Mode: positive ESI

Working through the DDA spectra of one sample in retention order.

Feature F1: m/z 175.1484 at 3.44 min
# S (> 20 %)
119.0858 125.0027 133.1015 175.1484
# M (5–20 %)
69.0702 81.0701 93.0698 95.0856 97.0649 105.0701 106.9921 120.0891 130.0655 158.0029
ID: Composition C13H19+; not identified further.
Peak assignments: 69.0702 C5H9+ | 81.0701 C6H9+ | 93.0698 C7H9+ | 95.0856 C7H11+ | 105.0701 C8H9+ | 119.0858 C9H11+ | 133.1015 C10H13+ | 175.1484 C13H19+ (precursor)

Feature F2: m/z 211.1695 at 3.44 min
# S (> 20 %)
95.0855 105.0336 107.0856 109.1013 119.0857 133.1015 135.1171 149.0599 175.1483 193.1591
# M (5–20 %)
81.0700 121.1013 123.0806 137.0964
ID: Likely formula C13H22O2 ([M+H]+, ion C13H23O2+).
Peak assignments: 81.0700 C6H9+ | 95.0855 C7H11+ | 107.0856 C8H11+ | 109.1013 C8H13+ | 121.1013 C9H13+ | 123.0806 C8H11O+ | 133.1015 C10H13+ | 135.1171 C10H15+ | 137.0964 C9H13O+ | 175.1483 C13H19+ | 193.1591 C13H21O+

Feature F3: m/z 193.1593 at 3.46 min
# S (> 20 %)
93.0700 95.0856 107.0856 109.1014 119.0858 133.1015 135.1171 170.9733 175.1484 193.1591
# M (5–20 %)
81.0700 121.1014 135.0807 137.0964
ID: Composition C13H21O+; not identified further.
Peak assignments: 81.0700 C6H9+ | 93.0700 C7H9+ | 95.0856 C7H11+ | 107.0856 C8H11+ | 109.1014 C8H13+ | 119.0858 C9H11+ | 121.1014 C9H13+ | 133.1015 C10H13+ | 135.0807 C9H11O+ | 135.1171 C10H15+ | 137.0964 C9H13O+ | 175.1484 C13H19+ | 193.1591 C13H21O+ (precursor)

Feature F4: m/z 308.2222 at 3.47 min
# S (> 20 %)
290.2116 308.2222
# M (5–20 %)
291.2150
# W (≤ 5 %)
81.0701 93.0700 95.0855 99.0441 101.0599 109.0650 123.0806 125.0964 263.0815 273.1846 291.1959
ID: Composition C18H30NO3+; not identified further.
Peak assignments: 81.0701 C6H9+ | 93.0700 C7H9+ | 95.0855 C7H11+ | 99.0441 C5H7O2+ | 101.0599 C5H9O2+ | 109.0650 C7H9O+ | 123.0806 C8H11O+ | 125.0964 C8H13O+ | 273.1846 C18H25O2+ | 290.2116 C18H28NO2+ | 291.1959 C18H27O3+ | 308.2222 C18H30NO3+ (precursor)

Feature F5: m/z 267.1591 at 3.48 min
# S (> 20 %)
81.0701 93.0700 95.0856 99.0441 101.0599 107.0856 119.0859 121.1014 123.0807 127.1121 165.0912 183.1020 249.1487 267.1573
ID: Composition C15H23O4+; not identified further.
Peak assignments: 81.0701 C6H9+ | 93.0700 C7H9+ | 95.0856 C7H11+ | 99.0441 C5H7O2+ | 101.0599 C5H9O2+ | 107.0856 C8H11+ | 119.0859 C9H11+ | 121.1014 C9H13+ | 123.0807 C8H11O+ | 127.1121 C8H15O+ | 165.0912 C10H13O2+ | 183.1020 C10H15O3+ | 249.1487 C15H21O3+ | 267.1573 C15H23O4+ (precursor)

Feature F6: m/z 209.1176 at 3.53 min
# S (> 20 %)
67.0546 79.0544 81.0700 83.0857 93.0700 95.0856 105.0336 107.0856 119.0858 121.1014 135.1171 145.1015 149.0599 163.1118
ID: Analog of Dihydroactinidiolide (CC1(C)CCCC2(C)OC(=O)C=C12); mass difference +27.9949, +CO. So [M+H]+ of C12H16O3. The link is tentative.
Peak assignments: 67.0546 C5H7+ | 79.0544 C6H7+ | 81.0700 C6H9+ | 93.0700 C7H9+ | 95.0856 C7H11+ | 105.0336 C7H5O+ | 107.0856 C8H11+ | 119.0858 C9H11+ | 121.1014 C9H13+ | 135.1171 C10H15+ | 145.1015 C11H13+ | 149.0599 C9H9O2+ | 163.1118 C11H15O+

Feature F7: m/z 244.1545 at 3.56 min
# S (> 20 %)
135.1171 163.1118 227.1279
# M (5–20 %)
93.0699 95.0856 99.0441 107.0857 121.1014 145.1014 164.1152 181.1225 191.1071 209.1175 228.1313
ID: Composition C12H22NO4+; not identified further.
Peak assignments: 93.0699 C7H9+ | 95.0856 C7H11+ | 99.0441 C5H7O2+ | 107.0857 C8H11+ | 121.1014 C9H13+ | 135.1171 C10H15+ | 145.1014 C11H13+ | 163.1118 C11H15O+ | 181.1225 C11H17O2+ | 191.1071 C12H15O2+ | 209.1175 C12H17O3+ | 227.1279 C12H19O4+

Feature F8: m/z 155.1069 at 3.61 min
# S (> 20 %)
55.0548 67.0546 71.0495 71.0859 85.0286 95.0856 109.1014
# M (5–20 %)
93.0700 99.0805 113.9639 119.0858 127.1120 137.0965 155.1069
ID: Composition C9H15O2+; not identified further.
Peak assignments: 55.0548 C4H7+ | 67.0546 C5H7+ | 71.0495 C4H7O+ | 71.0859 C5H11+ | 85.0286 C4H5O2+ | 93.0700 C7H9+ | 95.0856 C7H11+ | 99.0805 C6H11O+ | 109.1014 C8H13+ | 119.0858 C9H11+ | 127.1120 C8H15O+ | 137.0965 C9H13O+ | 155.1069 C9H15O2+ (precursor)

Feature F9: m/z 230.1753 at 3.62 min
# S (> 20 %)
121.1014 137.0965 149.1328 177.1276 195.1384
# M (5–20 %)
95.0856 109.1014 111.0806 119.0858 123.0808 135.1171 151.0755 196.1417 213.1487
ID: Composition C12H24NO3+; not identified further. Class: Lactones.
Peak assignments: 95.0856 C7H11+ | 109.1014 C8H13+ | 111.0806 C7H11O+ | 119.0858 C9H11+ | 121.1014 C9H13+ | 123.0808 C8H11O+ | 135.1171 C10H15+ | 137.0965 C9H13O+ | 149.1328 C11H17+ | 177.1276 C12H17O+ | 195.1384 C12H19O2+ | 213.1487 C12H21O3+

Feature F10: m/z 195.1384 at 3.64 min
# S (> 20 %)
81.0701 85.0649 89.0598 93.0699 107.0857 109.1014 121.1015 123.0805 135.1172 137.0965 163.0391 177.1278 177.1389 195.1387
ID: Composition C12H19O2+; not identified further.
Peak assignments: 81.0701 C6H9+ | 85.0649 C5H9O+ | 93.0699 C7H9+ | 107.0857 C8H11+ | 109.1014 C8H13+ | 121.1015 C9H13+ | 123.0805 C8H11O+ | 135.1172 C10H15+ | 137.0965 C9H13O+ | 177.1278 C12H17O+ | 195.1387 C12H19O2+ (precursor)

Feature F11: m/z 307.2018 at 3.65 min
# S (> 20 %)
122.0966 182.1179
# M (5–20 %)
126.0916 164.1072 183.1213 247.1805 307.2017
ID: Ion formula probably C17H27N2O3+.
Peak assignments: 122.0966 C8H12N+ | 126.0916 C7H12NO+ | 164.1072 C10H14NO+ | 182.1179 C10H16NO2+ | 247.1805 C15H23N2O+ | 307.2017 C17H27N2O3+ (precursor)

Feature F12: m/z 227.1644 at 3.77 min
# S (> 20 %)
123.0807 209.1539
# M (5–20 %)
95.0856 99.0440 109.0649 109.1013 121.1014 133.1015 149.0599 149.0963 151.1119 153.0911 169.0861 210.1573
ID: Composition C13H23O3+; not identified further.
Peak assignments: 95.0856 C7H11+ | 99.0440 C5H7O2+ | 109.0649 C7H9O+ | 109.1013 C8H13+ | 121.1014 C9H13+ | 123.0807 C8H11O+ | 133.1015 C10H13+ | 149.0963 C10H13O+ | 151.1119 C10H15O+ | 153.0911 C9H13O2+ | 169.0861 C9H13O3+ | 209.1539 C13H21O2+

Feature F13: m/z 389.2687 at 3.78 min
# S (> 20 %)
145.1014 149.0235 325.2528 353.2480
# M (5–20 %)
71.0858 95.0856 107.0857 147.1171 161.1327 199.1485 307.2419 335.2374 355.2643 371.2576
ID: Composition C24H37O4+; not identified further. Class: Steroids and steroid derivatives. Possibly formed in the source.
Peak assignments: 71.0858 C5H11+ | 95.0856 C7H11+ | 107.0857 C8H11+ | 145.1014 C11H13+ | 147.1171 C11H15+ | 149.0235 C8H5O3+ | 161.1327 C12H17+ | 199.1485 C15H19+ | 307.2419 C23H31+ | 325.2528 C23H33O+ | 335.2374 C24H31O+ | 353.2480 C24H33O2+ | 371.2576 C24H35O3+

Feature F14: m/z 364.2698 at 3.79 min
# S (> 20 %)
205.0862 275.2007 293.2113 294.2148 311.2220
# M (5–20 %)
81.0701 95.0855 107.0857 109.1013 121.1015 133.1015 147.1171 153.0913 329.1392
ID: Likely formula C18H34O6 ([M+NH4]+, ion C18H38NO6+). Class: Fatty Acyls.
Peak assignments: 81.0701 C6H9+ | 95.0855 C7H11+ | 107.0857 C8H11+ | 109.1013 C8H13+ | 121.1015 C9H13+ | 133.1015 C10H13+ | 147.1171 C11H15+ | 153.0913 C9H13O2+ | 275.2007 C18H27O2+ | 293.2113 C18H29O3+ | 311.2220 C18H31O4+
Candidates for C18H34O6 [M+NH4]+, with the chance of each: Phloionic acid, O=C(O)CCCCCCCC(O)C(O)CCCCCCCC(=O)O: 0.30 | not listed: 0.70

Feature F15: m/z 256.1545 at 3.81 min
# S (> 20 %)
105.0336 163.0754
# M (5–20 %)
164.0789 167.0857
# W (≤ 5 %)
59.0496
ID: Likely formula C13H18O4 ([M+NH4]+, ion C13H22NO4+). Class: Benzene and substituted derivatives.
Peak assignments: 59.0496 C3H7O+ | 105.0336 C7H5O+ | 163.0754 C10H11O2+ | 167.0857 C13H11+
Candidates for C13H18O4 [M+NH4]+, with the chance of each: 1-(2-hydroxypropoxy)propan-2-yl benzoate, CC(O)COCC(C)OC(=O)c1ccccc1: 0.13 | 1-(1-hydroxypropan-2-yloxy)propan-2-yl benzoate, CC(CO)OCC(C)OC(=O)c1ccccc1: 0.10 | 2-(2-hydroxypropoxy)propyl benzoate, CC(O)COC(C)COC(=O)c1ccccc1: 0.04 | 2-(1-hydroxypropan-2-yloxy)propyl benzoate, CC(CO)OC(C)COC(=O)c1ccccc1: 0.03 | not listed: 0.70

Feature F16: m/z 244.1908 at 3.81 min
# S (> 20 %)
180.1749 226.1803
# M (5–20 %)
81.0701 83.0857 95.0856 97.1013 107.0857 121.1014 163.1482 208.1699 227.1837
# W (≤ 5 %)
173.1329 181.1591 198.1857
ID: Likely formula C13H25NO3 ([M+H]+, ion C13H26NO3+). Class: Fatty Acyls.
Peak assignments: 81.0701 C6H9+ | 83.0857 C6H11+ | 95.0856 C7H11+ | 97.1013 C7H13+ | 107.0857 C8H11+ | 121.1014 C9H13+ | 163.1482 C12H19+ | 173.1329 C13H17+ | 180.1749 C12H22N+ | 181.1591 C12H21O+ | 198.1857 C12H24NO+ | 208.1699 C13H22NO+ | 226.1803 C13H24NO2+
Candidates for C13H25NO3 [M+H]+, with the chance of each: 13-amino-13-oxotridecanoic acid, NC(=O)CCCCCCCCCCCC(=O)O (in silico): 0.21 | not listed: 0.79

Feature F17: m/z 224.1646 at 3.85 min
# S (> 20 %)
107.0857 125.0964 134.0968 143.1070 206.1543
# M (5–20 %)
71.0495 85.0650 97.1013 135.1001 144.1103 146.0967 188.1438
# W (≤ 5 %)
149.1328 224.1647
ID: Composition C13H22NO2+; not identified further.
Peak assignments: 71.0495 C4H7O+ | 85.0650 C5H9O+ | 97.1013 C7H13+ | 107.0857 C8H11+ | 125.0964 C8H13O+ | 134.0968 C9H12N+ | 143.1070 C8H15O2+ | 146.0967 C10H12N+ | 149.1328 C11H17+ | 188.1438 C13H18N+ | 206.1543 C13H20NO+ | 224.1647 C13H22NO2+ (precursor)

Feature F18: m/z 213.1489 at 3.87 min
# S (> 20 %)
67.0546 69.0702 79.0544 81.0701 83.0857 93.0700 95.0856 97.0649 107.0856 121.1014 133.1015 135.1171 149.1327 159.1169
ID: Composition C12H21O3+; not identified further.
Peak assignments: 67.0546 C5H7+ | 69.0702 C5H9+ | 79.0544 C6H7+ | 81.0701 C6H9+ | 83.0857 C6H11+ | 93.0700 C7H9+ | 95.0856 C7H11+ | 97.0649 C6H9O+ | 107.0856 C8H11+ | 121.1014 C9H13+ | 133.1015 C10H13+ | 135.1171 C10H15+ | 149.1327 C11H17+ | 159.1169 C12H15+

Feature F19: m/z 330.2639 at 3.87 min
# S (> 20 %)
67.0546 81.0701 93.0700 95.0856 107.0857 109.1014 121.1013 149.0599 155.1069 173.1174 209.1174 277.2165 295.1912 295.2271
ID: Likely formula C18H32O4 ([M+NH4]+, ion C18H36NO4+).
Peak assignments: 67.0546 C5H7+ | 81.0701 C6H9+ | 93.0700 C7H9+ | 95.0856 C7H11+ | 107.0857 C8H11+ | 109.1014 C8H13+ | 121.1013 C9H13+ | 149.0599 C9H9O2+ | 155.1069 C9H15O2+ | 173.1174 C9H17O3+ | 277.2165 C18H29O2+ | 295.2271 C18H31O3+

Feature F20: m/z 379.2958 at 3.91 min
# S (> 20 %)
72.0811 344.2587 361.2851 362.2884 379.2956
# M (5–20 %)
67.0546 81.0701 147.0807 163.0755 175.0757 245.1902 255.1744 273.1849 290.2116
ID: Composition C22H39N2O3+; not identified further.
Peak assignments: 67.0546 C5H7+ | 72.0811 C4H10N+ | 81.0701 C6H9+ | 147.0807 C10H11O+ | 163.0755 C10H11O2+ | 175.0757 C11H11O2+ | 245.1902 C17H25O+ | 290.2116 C18H28NO2+ | 344.2587 C22H34NO2+ | 361.2851 C22H37N2O2+ | 379.2956 C22H39N2O3+ (precursor)

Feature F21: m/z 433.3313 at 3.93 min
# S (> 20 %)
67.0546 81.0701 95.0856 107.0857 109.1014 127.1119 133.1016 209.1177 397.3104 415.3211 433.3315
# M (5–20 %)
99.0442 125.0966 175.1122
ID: Composition C27H45O4+; not identified further.
Peak assignments: 67.0546 C5H7+ | 81.0701 C6H9+ | 95.0856 C7H11+ | 99.0442 C5H7O2+ | 107.0857 C8H11+ | 109.1014 C8H13+ | 125.0966 C8H13O+ | 127.1119 C8H15O+ | 133.1016 C10H13+ | 175.1122 C12H15O+ | 209.1177 C12H17O3+ | 397.3104 C27H41O2+ | 415.3211 C27H43O3+ | 433.3315 C27H45O4+ (precursor)

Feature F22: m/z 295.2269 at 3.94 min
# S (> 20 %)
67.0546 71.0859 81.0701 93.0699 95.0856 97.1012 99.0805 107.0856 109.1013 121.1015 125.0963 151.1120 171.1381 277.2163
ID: Composition C18H31O3+; not identified further.
Peak assignments: 67.0546 C5H7+ | 71.0859 C5H11+ | 81.0701 C6H9+ | 93.0699 C7H9+ | 95.0856 C7H11+ | 97.1012 C7H13+ | 99.0805 C6H11O+ | 107.0856 C8H11+ | 109.1013 C8H13+ | 121.1015 C9H13+ | 125.0963 C8H13O+ | 151.1120 C10H15O+ | 171.1381 C10H19O2+ | 277.2163 C18H29O2+

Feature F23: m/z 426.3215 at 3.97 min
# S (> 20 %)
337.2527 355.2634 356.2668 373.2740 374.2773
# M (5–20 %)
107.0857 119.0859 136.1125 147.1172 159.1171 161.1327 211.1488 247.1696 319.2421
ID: Putatively cholic acid (C24H40O5, [M+NH4]+): CC(CCC(=O)O)C1CCC2C3C(O)CC4CC(O)CCC4(C)C3CC(O)C12C. Belongs to Lipids and lipid-like molecules / Steroids and steroid derivatives.
Peak assignments: 107.0857 C8H11+ | 119.0859 C9H11+ | 147.1172 C11H15+ | 159.1171 C12H15+ | 161.1327 C12H17+ | 337.2527 C24H33O+ | 355.2634 C24H35O2+ | 373.2740 C24H37O3+

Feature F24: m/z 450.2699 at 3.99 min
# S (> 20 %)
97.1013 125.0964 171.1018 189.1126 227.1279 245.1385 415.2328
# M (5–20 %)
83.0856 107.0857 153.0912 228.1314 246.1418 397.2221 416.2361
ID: Ion formula probably C21H40NO9+.
Peak assignments: 83.0856 C6H11+ | 97.1013 C7H13+ | 107.0857 C8H11+ | 125.0964 C8H13O+ | 153.0912 C9H13O2+ | 171.1018 C9H15O3+ | 189.1126 C9H17O4+ | 227.1279 C12H19O4+ | 245.1385 C12H21O5+ | 397.2221 C21H33O7+ | 415.2328 C21H35O8+

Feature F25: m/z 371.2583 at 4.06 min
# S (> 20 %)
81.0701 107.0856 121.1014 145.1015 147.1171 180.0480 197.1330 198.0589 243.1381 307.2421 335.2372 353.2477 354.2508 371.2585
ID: Composition C24H35O3+; not identified further. Class: Steroids and steroid derivatives. Possibly formed in the source.
Peak assignments: 81.0701 C6H9+ | 107.0856 C8H11+ | 121.1014 C9H13+ | 145.1015 C11H13+ | 147.1171 C11H15+ | 197.1330 C15H17+ | 243.1381 C16H19O2+ | 307.2421 C23H31+ | 335.2372 C24H31O+ | 353.2477 C24H33O2+ | 371.2585 C24H35O3+ (precursor)

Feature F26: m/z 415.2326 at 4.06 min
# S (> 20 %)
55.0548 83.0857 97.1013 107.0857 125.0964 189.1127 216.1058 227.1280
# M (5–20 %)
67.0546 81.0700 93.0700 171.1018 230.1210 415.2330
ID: Composition C21H35O8+; not identified further.
Peak assignments: 55.0548 C4H7+ | 67.0546 C5H7+ | 81.0700 C6H9+ | 83.0857 C6H11+ | 93.0700 C7H9+ | 97.1013 C7H13+ | 107.0857 C8H11+ | 125.0964 C8H13O+ | 171.1018 C9H15O3+ | 189.1127 C9H17O4+ | 227.1280 C12H19O4+ | 415.2330 C21H35O8+ (precursor)

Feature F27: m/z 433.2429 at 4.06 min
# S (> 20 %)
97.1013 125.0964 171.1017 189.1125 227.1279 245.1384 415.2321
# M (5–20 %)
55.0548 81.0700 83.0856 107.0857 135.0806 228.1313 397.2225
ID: Ion formula probably C21H37O9+.
Peak assignments: 55.0548 C4H7+ | 81.0700 C6H9+ | 83.0856 C6H11+ | 97.1013 C7H13+ | 107.0857 C8H11+ | 125.0964 C8H13O+ | 135.0806 C9H11O+ | 171.1017 C9H15O3+ | 189.1125 C9H17O4+ | 227.1279 C12H19O4+ | 245.1384 C12H21O5+ | 397.2225 C21H33O7+ | 415.2321 C21H35O8+

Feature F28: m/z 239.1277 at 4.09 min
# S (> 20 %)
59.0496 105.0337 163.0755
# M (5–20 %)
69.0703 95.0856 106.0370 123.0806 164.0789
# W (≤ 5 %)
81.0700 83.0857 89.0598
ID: Likely formula C13H18O4 ([M+H]+, ion C13H19O4+). Class: Benzene and substituted derivatives.
Peak assignments: 59.0496 C3H7O+ | 69.0703 C5H9+ | 81.0700 C6H9+ | 83.0857 C6H11+ | 89.0598 C4H9O2+ | 95.0856 C7H11+ | 105.0337 C7H5O+ | 123.0806 C8H11O+ | 163.0755 C10H11O2+
Candidates for C13H18O4 [M+H]+, with the chance of each: 1-(2-hydroxypropoxy)propan-2-yl benzoate, CC(O)COCC(C)OC(=O)c1ccccc1: 0.10 | not listed: 0.90

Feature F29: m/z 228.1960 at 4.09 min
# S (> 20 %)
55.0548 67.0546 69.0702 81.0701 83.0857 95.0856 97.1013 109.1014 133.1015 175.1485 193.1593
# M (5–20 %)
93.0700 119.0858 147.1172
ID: Composition C13H26NO2+; not identified further. Class: Fatty Acyls.
Peak assignments: 55.0548 C4H7+ | 67.0546 C5H7+ | 69.0702 C5H9+ | 81.0701 C6H9+ | 83.0857 C6H11+ | 93.0700 C7H9+ | 95.0856 C7H11+ | 97.1013 C7H13+ | 109.1014 C8H13+ | 119.0858 C9H11+ | 133.1015 C10H13+ | 147.1172 C11H15+ | 175.1485 C13H19+ | 193.1593 C13H21O+

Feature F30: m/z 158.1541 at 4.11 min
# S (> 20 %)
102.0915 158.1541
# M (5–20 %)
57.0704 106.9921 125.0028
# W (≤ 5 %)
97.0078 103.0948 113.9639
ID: Composition C9H20NO+; not identified further.
Peak assignments: 57.0704 C4H9+ | 102.0915 C5H12NO+ | 158.1541 C9H20NO+ (precursor)

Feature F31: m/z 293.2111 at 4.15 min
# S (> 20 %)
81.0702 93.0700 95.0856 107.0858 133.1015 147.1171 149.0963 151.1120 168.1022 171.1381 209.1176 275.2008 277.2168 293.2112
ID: Composition C18H29O3+; not identified further.
Peak assignments: 81.0702 C6H9+ | 93.0700 C7H9+ | 95.0856 C7H11+ | 107.0858 C8H11+ | 133.1015 C10H13+ | 147.1171 C11H15+ | 149.0963 C10H13O+ | 151.1120 C10H15O+ | 171.1381 C10H19O2+ | 209.1176 C12H17O3+ | 275.2008 C18H27O2+ | 293.2112 C18H29O3+ (precursor)

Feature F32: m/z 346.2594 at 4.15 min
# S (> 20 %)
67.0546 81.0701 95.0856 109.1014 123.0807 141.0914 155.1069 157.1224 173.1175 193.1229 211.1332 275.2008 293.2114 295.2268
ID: Likely formula C18H32O5 ([M+NH4]+, ion C18H36NO5+).
Peak assignments: 67.0546 C5H7+ | 81.0701 C6H9+ | 95.0856 C7H11+ | 109.1014 C8H13+ | 123.0807 C8H11O+ | 141.0914 C8H13O2+ | 155.1069 C9H15O2+ | 157.1224 C9H17O2+ | 173.1175 C9H17O3+ | 275.2008 C18H27O2+ | 293.2114 C18H29O3+

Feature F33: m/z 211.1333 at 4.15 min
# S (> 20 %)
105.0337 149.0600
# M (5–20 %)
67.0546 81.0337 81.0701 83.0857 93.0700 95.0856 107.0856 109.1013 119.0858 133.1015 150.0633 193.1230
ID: Composition C12H19O3+; not identified further.
Peak assignments: 67.0546 C5H7+ | 81.0337 C5H5O+ | 81.0701 C6H9+ | 83.0857 C6H11+ | 93.0700 C7H9+ | 95.0856 C7H11+ | 105.0337 C7H5O+ | 107.0856 C8H11+ | 109.1013 C8H13+ | 119.0858 C9H11+ | 133.1015 C10H13+ | 149.0600 C9H9O2+ | 193.1230 C12H17O2+
